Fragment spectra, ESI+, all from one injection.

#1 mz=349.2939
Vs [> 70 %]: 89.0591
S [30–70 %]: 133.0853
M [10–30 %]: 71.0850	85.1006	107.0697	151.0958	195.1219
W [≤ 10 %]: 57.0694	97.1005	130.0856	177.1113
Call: C19H41O5+; most likely C19H40O5 as [M+H]+. No structure assigned. Class: Organooxygen compounds. Confidence 0.98. Eluted at 10.2 min.
Structure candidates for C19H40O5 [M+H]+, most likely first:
2-[2-[2-(2-undecoxyethoxy)ethoxy]ethoxy]ethanol, CCCCCCCCCCCOCCOCCOCCOCCO: 30%
2-[2-[2-[2-(3-methyldecoxy)ethoxy]ethoxy]ethoxy]ethanol, CCCCCCCC(C)CCOCCOCCOCCOCCO: 6%
2-[2-[2-[2-(2-methyldecoxy)ethoxy]ethoxy]ethoxy]ethanol, CCCCCCCCC(C)COCCOCCOCCOCCO: 5%
2-[2-[2-[2-(9-methyldecoxy)ethoxy]ethoxy]ethoxy]ethanol, CC(C)CCCCCCCCOCCOCCOCCOCCO: 4%
2-[2-[2-[2-(4-methyldecoxy)ethoxy]ethoxy]ethoxy]ethanol, CCCCCCC(C)CCCOCCOCCOCCOCCO: 3%
other: 52%
Annotated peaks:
57.0694 C4H9+
71.0850 C5H11+
85.1006 C6H13+
107.0697 C4H11O3+
151.0958 C6H15O4+
195.1219 C8H19O5+

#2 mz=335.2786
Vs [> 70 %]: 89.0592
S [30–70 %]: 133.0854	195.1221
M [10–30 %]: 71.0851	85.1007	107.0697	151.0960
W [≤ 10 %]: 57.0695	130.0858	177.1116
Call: C18H39O5+; most likely C18H38O5 as [M+H]+. No structure assigned. Class: Organooxygen compounds. Confidence 0.97. Eluted at 9.5 min.
Structure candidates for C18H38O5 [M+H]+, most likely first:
2-[2-[2-(2-decoxyethoxy)ethoxy]ethoxy]ethanol, CCCCCCCCCCOCCOCCOCCOCCO: 30%
2-[2-[2-[2-(3-methylnonoxy)ethoxy]ethoxy]ethoxy]ethanol, CCCCCCC(C)CCOCCOCCOCCOCCO: 7%
2-[2-[2-[2-(8-methylnonoxy)ethoxy]ethoxy]ethoxy]ethanol, CC(C)CCCCCCCOCCOCCOCCOCCO: 6%
2-[2-[2-[2-(7-methylnonoxy)ethoxy]ethoxy]ethoxy]ethanol, CCC(C)CCCCCCOCCOCCOCCOCCO: 3%
other: 54%
Annotated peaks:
57.0695 C4H9+
71.0851 C5H11+
85.1007 C6H13+
107.0697 C4H11O3+
151.0960 C6H15O4+
195.1221 C8H19O5+

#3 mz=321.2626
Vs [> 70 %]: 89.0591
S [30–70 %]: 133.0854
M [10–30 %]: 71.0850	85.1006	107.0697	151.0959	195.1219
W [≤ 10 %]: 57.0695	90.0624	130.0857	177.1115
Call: C17H37O5+; most likely C17H36O5 as [M+H]+. No structure assigned. Class: Organooxygen compounds. Confidence 0.98. Eluted at 9.1 min.
Structure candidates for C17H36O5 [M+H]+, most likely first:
2-[2-[2-(2-nonoxyethoxy)ethoxy]ethoxy]ethanol, CCCCCCCCCOCCOCCOCCOCCO: 49%
2-[2-[2-[2-(7-methyloctoxy)ethoxy]ethoxy]ethoxy]ethanol, CC(C)CCCCCCOCCOCCOCCOCCO: 4%
2-[2-[2-[2-(2-methyloctoxy)ethoxy]ethoxy]ethoxy]ethanol, CCCCCCC(C)COCCOCCOCCOCCO: 4%
2-[2-[2-[2-(3-methyloctoxy)ethoxy]ethoxy]ethoxy]ethanol, CCCCCC(C)CCOCCOCCOCCOCCO: 4%
2-[2-[2-[2-(6-methyloctoxy)ethoxy]ethoxy]ethoxy]ethanol, CCC(C)CCCCCOCCOCCOCCOCCO: 3%
other: 36%
Annotated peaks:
57.0695 C4H9+
71.0850 C5H11+
85.1006 C6H13+
107.0697 C4H11O3+
151.0959 C6H15O4+
195.1219 C8H19O5+

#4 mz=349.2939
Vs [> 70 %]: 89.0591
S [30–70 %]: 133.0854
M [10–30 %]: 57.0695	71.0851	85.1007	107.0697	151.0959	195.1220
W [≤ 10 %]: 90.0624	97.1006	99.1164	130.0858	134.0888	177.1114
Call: C19H41O5+; most likely C19H40O5 as [M+H]+. No structure assigned. Class: Organooxygen compounds. Confidence 0.97. Eluted at 9.8 min.
Structure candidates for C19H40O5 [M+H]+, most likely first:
2-[2-[2-(2-undecoxyethoxy)ethoxy]ethoxy]ethanol, CCCCCCCCCCCOCCOCCOCCOCCO: 30%
2-[2-[2-[2-(3-methyldecoxy)ethoxy]ethoxy]ethoxy]ethanol, CCCCCCCC(C)CCOCCOCCOCCOCCO: 6%
2-[2-[2-[2-(2-methyldecoxy)ethoxy]ethoxy]ethoxy]ethanol, CCCCCCCCC(C)COCCOCCOCCOCCO: 5%
2-[2-[2-[2-(9-methyldecoxy)ethoxy]ethoxy]ethoxy]ethanol, CC(C)CCCCCCCCOCCOCCOCCOCCO: 4%
2-[2-[2-[2-(4-methyldecoxy)ethoxy]ethoxy]ethoxy]ethanol, CCCCCCC(C)CCCOCCOCCOCCOCCO: 3%
other: 52%
Annotated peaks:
57.0695 C4H9+
71.0851 C5H11+
85.1007 C6H13+
97.1006 C7H13+
107.0697 C4H11O3+
151.0959 C6H15O4+
195.1220 C8H19O5+

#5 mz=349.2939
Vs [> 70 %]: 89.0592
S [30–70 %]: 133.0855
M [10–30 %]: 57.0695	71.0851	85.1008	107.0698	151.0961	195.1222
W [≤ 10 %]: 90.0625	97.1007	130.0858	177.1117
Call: C19H41O5+; most likely C19H40O5 as [M+H]+. No structure assigned. Class: Organooxygen compounds. Confidence 0.98. Eluted at 10.0 min.
Structure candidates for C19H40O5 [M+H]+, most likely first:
2-[2-[2-(2-undecoxyethoxy)ethoxy]ethoxy]ethanol, CCCCCCCCCCCOCCOCCOCCOCCO: 30%
2-[2-[2-[2-(3-methyldecoxy)ethoxy]ethoxy]ethoxy]ethanol, CCCCCCCC(C)CCOCCOCCOCCOCCO: 6%
2-[2-[2-[2-(2-methyldecoxy)ethoxy]ethoxy]ethoxy]ethanol, CCCCCCCCC(C)COCCOCCOCCOCCO: 5%
2-[2-[2-[2-(9-methyldecoxy)ethoxy]ethoxy]ethoxy]ethanol, CC(C)CCCCCCCCOCCOCCOCCOCCO: 4%
2-[2-[2-[2-(4-methyldecoxy)ethoxy]ethoxy]ethoxy]ethanol, CCCCCCC(C)CCCOCCOCCOCCOCCO: 3%
other: 52%
Annotated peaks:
57.0695 C4H9+
71.0851 C5H11+
85.1008 C6H13+
107.0698 C4H11O3+
151.0961 C6H15O4+
195.1222 C8H19O5+

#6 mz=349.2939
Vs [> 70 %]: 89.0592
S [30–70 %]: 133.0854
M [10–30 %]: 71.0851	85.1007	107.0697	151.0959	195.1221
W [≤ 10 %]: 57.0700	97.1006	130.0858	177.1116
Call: C19H41O5+; most likely C19H40O5 as [M+H]+. No structure assigned. Class: Organooxygen compounds. Confidence 0.99. Eluted at 10.7 min.
Structure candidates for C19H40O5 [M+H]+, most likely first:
2-[2-[2-(2-undecoxyethoxy)ethoxy]ethoxy]ethanol, CCCCCCCCCCCOCCOCCOCCOCCO: 43%
2-[2-[2-[2-(3-methyldecoxy)ethoxy]ethoxy]ethoxy]ethanol, CCCCCCCC(C)CCOCCOCCOCCOCCO: 6%
2-[2-[2-[2-(2-methyldecoxy)ethoxy]ethoxy]ethoxy]ethanol, CCCCCCCCC(C)COCCOCCOCCOCCO: 5%
2-[2-[2-[2-(9-methyldecoxy)ethoxy]ethoxy]ethoxy]ethanol, CC(C)CCCCCCCCOCCOCCOCCOCCO: 4%
2-[2-[2-[2-(4-methyldecoxy)ethoxy]ethoxy]ethoxy]ethanol, CCCCCCC(C)CCCOCCOCCOCCOCCO: 3%
other: 39%
Annotated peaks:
57.0700 C4H9+
71.0851 C5H11+
85.1007 C6H13+
107.0697 C4H11O3+
151.0959 C6H15O4+
195.1221 C8H19O5+

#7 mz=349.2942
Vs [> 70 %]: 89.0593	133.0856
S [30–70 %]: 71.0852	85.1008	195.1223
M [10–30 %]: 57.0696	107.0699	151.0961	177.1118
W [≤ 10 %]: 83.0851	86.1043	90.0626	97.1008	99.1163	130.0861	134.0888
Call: Level 3: related to the [M+H]+ ion of 3,6,9,12-Tetraoxatetracosan-1-ol, CCCCCCCCCCCCOCCOCCOCCOCCO, with -CH2 (-14.0157 Da). (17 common, 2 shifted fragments) Ion C19H41O5+, neutral C19H40O5. Reads as one CH2 fewer (demethylated form or lower homolog). The scaffold is a hypothesis. Eluted at 9.6 min.
Annotated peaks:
57.0696 C4H9+
71.0852 C5H11+
83.0851 C6H11+
85.1008 C6H13+
97.1008 C7H13+
99.1163 C7H15+
107.0699 C4H11O3+
151.0961 C6H15O4+
195.1223 C8H19O5+

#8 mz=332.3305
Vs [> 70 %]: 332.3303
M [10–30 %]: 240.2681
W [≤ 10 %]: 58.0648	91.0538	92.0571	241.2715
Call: Benzyl-dimethyl-tetradecylammonium, CCCCCCCCCCCCCC[N+](C)(C)Cc1ccccc1 or a close isomer (C23H42N, [M]+). Confidence 0.96. Eluted at 9.3 min.
Structure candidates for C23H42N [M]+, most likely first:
Benzyl-dimethyl-tetradecylammonium, CCCCCCCCCCCCCC[N+](C)(C)Cc1ccccc1: 96%
other: 4%
Annotated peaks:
58.0648 C3H8N+
91.0538 C7H7+
240.2681 C16H34N+ loss of C7H8
332.3303 C23H42N+ precursor

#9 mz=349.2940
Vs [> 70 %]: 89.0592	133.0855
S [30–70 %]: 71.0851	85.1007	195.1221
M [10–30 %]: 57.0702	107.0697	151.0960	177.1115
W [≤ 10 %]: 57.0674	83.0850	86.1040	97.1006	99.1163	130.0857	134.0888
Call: Level 3: related to the [M+H]+ ion of 3,6,9,12-Tetraoxatetracosan-1-ol, CCCCCCCCCCCCOCCOCCOCCOCCO, with -CH2 (-14.0157 Da). (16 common, 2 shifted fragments) That gives C19H40O5 ([M+H]+). Likely change: one CH2 fewer (demethylated form or lower homolog). Treat the relationship as a lead only. Eluted at 9.6 min.
Annotated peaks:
57.0702 C4H9+
71.0851 C5H11+
83.0850 C6H11+
85.1007 C6H13+
97.1006 C7H13+
99.1163 C7H15+
107.0697 C4H11O3+
151.0960 C6H15O4+
195.1221 C8H19O5+

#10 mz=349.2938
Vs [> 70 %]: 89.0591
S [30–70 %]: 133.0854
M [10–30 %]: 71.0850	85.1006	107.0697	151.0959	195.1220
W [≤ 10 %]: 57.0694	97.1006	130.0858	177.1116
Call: C19H41O5+; most likely C19H40O5 as [M+H]+. No structure assigned. Class: Organooxygen compounds. Confidence 0.99. Eluted at 10.8 min.
Structure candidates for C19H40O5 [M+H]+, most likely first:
2-[2-[2-(2-undecoxyethoxy)ethoxy]ethoxy]ethanol, CCCCCCCCCCCOCCOCCOCCOCCO: 43%
2-[2-[2-[2-(3-methyldecoxy)ethoxy]ethoxy]ethoxy]ethanol, CCCCCCCC(C)CCOCCOCCOCCOCCO: 6%
2-[2-[2-[2-(2-methyldecoxy)ethoxy]ethoxy]ethoxy]ethanol, CCCCCCCCC(C)COCCOCCOCCOCCO: 5%
2-[2-[2-[2-(9-methyldecoxy)ethoxy]ethoxy]ethoxy]ethanol, CC(C)CCCCCCCCOCCOCCOCCOCCO: 4%
2-[2-[2-[2-(4-methyldecoxy)ethoxy]ethoxy]ethoxy]ethanol, CCCCCCC(C)CCCOCCOCCOCCOCCO: 3%
other: 39%
Annotated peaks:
57.0694 C4H9+
71.0850 C5H11+
85.1006 C6H13+
107.0697 C4H11O3+
151.0959 C6H15O4+
195.1220 C8H19O5+

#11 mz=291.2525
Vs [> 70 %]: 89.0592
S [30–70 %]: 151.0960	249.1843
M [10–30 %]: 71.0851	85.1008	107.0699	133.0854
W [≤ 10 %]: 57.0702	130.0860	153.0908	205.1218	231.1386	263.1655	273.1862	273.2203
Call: C16H35O4+; most likely C16H34O4 as [M+H]+. No structure assigned. Confidence 0.94. Eluted at 9.5 min.
Structure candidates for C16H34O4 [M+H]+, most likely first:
2-[2-(2-decoxyethoxy)ethoxy]ethanol, CCCCCCCCCCOCCOCCOCCO: 23%
2-[2-[2-(8-methylnonoxy)ethoxy]ethoxy]ethanol, CC(C)CCCCCCCOCCOCCOCCO: 8%
other: 69%
Annotated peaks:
57.0702 C4H9+
71.0851 C5H11+
85.1008 C6H13+
107.0699 C4H11O3+
151.0960 C6H15O4+

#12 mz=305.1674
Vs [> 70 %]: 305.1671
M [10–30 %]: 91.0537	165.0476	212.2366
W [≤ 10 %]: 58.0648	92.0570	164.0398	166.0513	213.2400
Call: Not annotated. Eluted at 8.8 min.

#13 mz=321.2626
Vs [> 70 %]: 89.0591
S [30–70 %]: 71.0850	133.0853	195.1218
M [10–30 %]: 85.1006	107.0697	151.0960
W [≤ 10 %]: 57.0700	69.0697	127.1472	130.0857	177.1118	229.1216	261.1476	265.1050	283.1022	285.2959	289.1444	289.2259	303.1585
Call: C17H37O5+; most likely C17H36O5 as [M+H]+. No structure assigned. Confidence 0.94. Eluted at 8.9 min.
Structure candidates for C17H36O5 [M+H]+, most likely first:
2-[2-[2-(2-nonoxyethoxy)ethoxy]ethoxy]ethanol, CCCCCCCCCOCCOCCOCCOCCO: 30%
2-[2-[2-[2-(7-methyloctoxy)ethoxy]ethoxy]ethoxy]ethanol, CC(C)CCCCCCOCCOCCOCCOCCO: 4%
other: 66%
Annotated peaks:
57.0700 C4H9+
71.0850 C5H11+
85.1006 C6H13+
107.0697 C4H11O3+
151.0960 C6H15O4+
195.1218 C8H19O5+

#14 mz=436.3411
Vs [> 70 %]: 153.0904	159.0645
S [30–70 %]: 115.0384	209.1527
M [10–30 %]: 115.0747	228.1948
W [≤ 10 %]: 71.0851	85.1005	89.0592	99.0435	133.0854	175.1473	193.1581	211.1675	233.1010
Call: Best ion formula, uncertain: C26H46NO4+. Confidence 0.65. Eluted at 10.5 min.
Annotated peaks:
71.0851 C5H11+
85.1005 C6H13+
99.0435 C5H7O2+
115.0384 C5H7O3+
115.0747 C6H11O2+
153.0904 C9H13O2+
159.0645 C7H11O4+
175.1473 C13H19+
193.1581 C13H21O+
209.1527 C13H21O2+
211.1675 C13H23O2+
228.1948 C13H26NO2+

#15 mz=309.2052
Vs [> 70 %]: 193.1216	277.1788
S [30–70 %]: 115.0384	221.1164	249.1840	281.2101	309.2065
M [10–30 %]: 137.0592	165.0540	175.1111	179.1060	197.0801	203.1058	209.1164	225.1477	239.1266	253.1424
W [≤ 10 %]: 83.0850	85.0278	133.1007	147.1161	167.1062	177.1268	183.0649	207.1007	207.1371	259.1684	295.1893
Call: Composition C18H29O4+; not identified further. Confidence 0.93. Eluted at 8.9 min.
Annotated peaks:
83.0850 C6H11+
85.0278 C4H5O2+
115.0384 C5H7O3+
133.1007 C10H13+
137.0592 C8H9O2+
147.1161 C11H15+
165.0540 C9H9O3+
167.1062 C10H15O2+
175.1111 C12H15O+
177.1268 C12H17O+
179.1060 C11H15O2+
183.0649 C9H11O4+
193.1216 C12H17O2+
197.0801 C10H13O4+
207.1007 C12H15O3+
207.1371 C13H19O2+
209.1164 C12H17O3+
221.1164 C13H17O3+ loss of C5H12O
225.1477 C13H21O3+ loss of C5H8O
239.1266 C13H19O4+ loss of C5H10
249.1840 C16H25O2+ loss of C2H4O2
253.1424 C14H21O4+ loss of C4H8
259.1684 C17H23O2+ loss of CH6O2
277.1788 C17H25O3+ loss of CH4O
281.2101 C17H29O3+ loss of CO
295.1893 C17H27O4+ loss of CH2
309.2065 C18H29O4+ precursor

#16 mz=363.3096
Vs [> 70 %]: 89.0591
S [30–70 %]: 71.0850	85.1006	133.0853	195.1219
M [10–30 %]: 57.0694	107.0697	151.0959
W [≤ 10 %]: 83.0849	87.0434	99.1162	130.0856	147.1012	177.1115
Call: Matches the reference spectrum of 3,6,9,12-Tetraoxatetracosan-1-ol. Formula C20H42O5, ion [M+H]+, structure CCCCCCCCCCCCOCCOCCOCCOCCO. Chain, branch and double-bond positions are not determined. Eluted at 10.0 min.
Annotated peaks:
57.0694 C4H9+
71.0850 C5H11+
83.0849 C6H11+
85.1006 C6H13+
87.0434 C4H7O2+
99.1162 C7H15+
107.0697 C4H11O3+
151.0959 C6H15O4+
195.1219 C8H19O5+

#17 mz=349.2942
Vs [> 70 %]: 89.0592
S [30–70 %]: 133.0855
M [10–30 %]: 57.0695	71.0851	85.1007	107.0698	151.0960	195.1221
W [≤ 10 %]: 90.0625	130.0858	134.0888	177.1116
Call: C19H41O5+; most likely C19H40O5 as [M+H]+. No structure assigned. Class: Organooxygen compounds. Confidence 0.98. Eluted at 10.0 min.
Structure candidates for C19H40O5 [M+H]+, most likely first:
2-[2-[2-(2-undecoxyethoxy)ethoxy]ethoxy]ethanol, CCCCCCCCCCCOCCOCCOCCOCCO: 30%
2-[2-[2-[2-(3-methyldecoxy)ethoxy]ethoxy]ethoxy]ethanol, CCCCCCCC(C)CCOCCOCCOCCOCCO: 6%
2-[2-[2-[2-(2-methyldecoxy)ethoxy]ethoxy]ethoxy]ethanol, CCCCCCCCC(C)COCCOCCOCCOCCO: 5%
2-[2-[2-[2-(9-methyldecoxy)ethoxy]ethoxy]ethoxy]ethanol, CC(C)CCCCCCCCOCCOCCOCCOCCO: 4%
2-[2-[2-[2-(4-methyldecoxy)ethoxy]ethoxy]ethoxy]ethanol, CCCCCCC(C)CCCOCCOCCOCCOCCO: 3%
other: 52%
Annotated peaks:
57.0695 C4H9+
71.0851 C5H11+
85.1007 C6H13+
107.0698 C4H11O3+
151.0960 C6H15O4+
195.1221 C8H19O5+

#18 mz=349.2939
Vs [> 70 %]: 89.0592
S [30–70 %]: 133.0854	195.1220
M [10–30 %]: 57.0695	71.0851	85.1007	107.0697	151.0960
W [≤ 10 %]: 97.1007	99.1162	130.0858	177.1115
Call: C19H41O5+; most likely C19H40O5 as [M+H]+. No structure assigned. Confidence 0.98. Eluted at 9.8 min.
Structure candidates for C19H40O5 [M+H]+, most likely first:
2-[2-[2-(2-undecoxyethoxy)ethoxy]ethoxy]ethanol, CCCCCCCCCCCOCCOCCOCCOCCO: 30%
2-[2-[2-[2-(3-methyldecoxy)ethoxy]ethoxy]ethoxy]ethanol, CCCCCCCC(C)CCOCCOCCOCCOCCO: 6%
2-[2-[2-[2-(2-methyldecoxy)ethoxy]ethoxy]ethoxy]ethanol, CCCCCCCCC(C)COCCOCCOCCOCCO: 5%
2-[2-[2-[2-(9-methyldecoxy)ethoxy]ethoxy]ethoxy]ethanol, CC(C)CCCCCCCCOCCOCCOCCOCCO: 4%
2-[2-[2-[2-(4-methyldecoxy)ethoxy]ethoxy]ethoxy]ethanol, CCCCCCC(C)CCCOCCOCCOCCOCCO: 3%
other: 52%
Annotated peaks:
57.0695 C4H9+
71.0851 C5H11+
85.1007 C6H13+
107.0697 C4H11O3+
151.0960 C6H15O4+
195.1220 C8H19O5+

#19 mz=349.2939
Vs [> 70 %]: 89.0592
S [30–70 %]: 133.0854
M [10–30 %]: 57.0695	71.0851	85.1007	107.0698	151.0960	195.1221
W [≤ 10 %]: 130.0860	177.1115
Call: Composition C19H41O5+; not identified further. Class: Organooxygen compounds. Confidence 1.00. Eluted at 10.4 min.
Annotated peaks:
57.0695 C4H9+
71.0851 C5H11+
85.1007 C6H13+
107.0698 C4H11O3+
151.0960 C6H15O4+
195.1221 C8H19O5+

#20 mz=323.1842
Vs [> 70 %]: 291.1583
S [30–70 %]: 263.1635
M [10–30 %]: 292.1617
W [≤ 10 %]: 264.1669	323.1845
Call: C18H27O5+; most likely C18H26O5 as [M+H]+. No structure assigned. Confidence 0.99. Eluted at 9.2 min.
Annotated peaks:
263.1635 C16H23O3+ loss of C2H4O2
291.1583 C17H23O4+ loss of CH4O
323.1845 C18H27O5+ precursor

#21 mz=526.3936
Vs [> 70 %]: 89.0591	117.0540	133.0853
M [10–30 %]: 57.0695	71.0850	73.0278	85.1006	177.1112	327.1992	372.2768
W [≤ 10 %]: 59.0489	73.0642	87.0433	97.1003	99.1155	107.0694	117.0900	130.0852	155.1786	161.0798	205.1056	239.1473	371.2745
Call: C26H56NO9+; most likely C26H52O9 as [M+NH4]+. No structure assigned. Class: Carboxylic acids and derivatives. Confidence 0.95. Eluted at 10.3 min.
Structure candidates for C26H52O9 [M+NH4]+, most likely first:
CCCCCCCCCCCOCCOCCOCCOCCOCCOCCOCC(=O)OC (in silico): 22%
other: 78%
Annotated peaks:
57.0695 C4H9+
71.0850 C5H11+
73.0278 C3H5O2+
73.0642 C4H9O+
85.1006 C6H13+
89.0591 C4H9O2+
97.1003 C7H13+
99.1155 C7H15+
107.0694 C4H11O3+
117.0540 C5H9O3+
117.0900 C6H13O2+
133.0853 C6H13O3+
155.1786 C11H23+
161.0798 C7H13O4+
177.1112 C8H17O4+
239.1473 C10H23O6+
327.1992 C14H31O8+

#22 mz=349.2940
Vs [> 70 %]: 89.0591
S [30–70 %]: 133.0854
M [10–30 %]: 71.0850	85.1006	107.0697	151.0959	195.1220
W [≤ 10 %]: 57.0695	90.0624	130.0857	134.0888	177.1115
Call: C19H41O5+; most likely C19H40O5 as [M+H]+. No structure assigned. Class: Organooxygen compounds. Confidence 0.98. Eluted at 10.4 min.
Structure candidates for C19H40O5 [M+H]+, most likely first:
2-[2-[2-(2-undecoxyethoxy)ethoxy]ethoxy]ethanol, CCCCCCCCCCCOCCOCCOCCOCCO: 30%
2-[2-[2-[2-(3-methyldecoxy)ethoxy]ethoxy]ethoxy]ethanol, CCCCCCCC(C)CCOCCOCCOCCOCCO: 6%
2-[2-[2-[2-(2-methyldecoxy)ethoxy]ethoxy]ethoxy]ethanol, CCCCCCCCC(C)COCCOCCOCCOCCO: 5%
2-[2-[2-[2-(9-methyldecoxy)ethoxy]ethoxy]ethoxy]ethanol, CC(C)CCCCCCCCOCCOCCOCCOCCO: 4%
2-[2-[2-[2-(4-methyldecoxy)ethoxy]ethoxy]ethoxy]ethanol, CCCCCCC(C)CCCOCCOCCOCCOCCO: 3%
other: 52%
Annotated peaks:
57.0695 C4H9+
71.0850 C5H11+
85.1006 C6H13+
107.0697 C4H11O3+
151.0959 C6H15O4+
195.1220 C8H19O5+

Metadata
Source given for the study: environmental samples
Acquired on: Q Exactive
Setting: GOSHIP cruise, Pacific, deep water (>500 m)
Material: deep seawater dissolved organic matter
Dataset: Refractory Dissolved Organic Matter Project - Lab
Tags: dissolved organic matter
Accession: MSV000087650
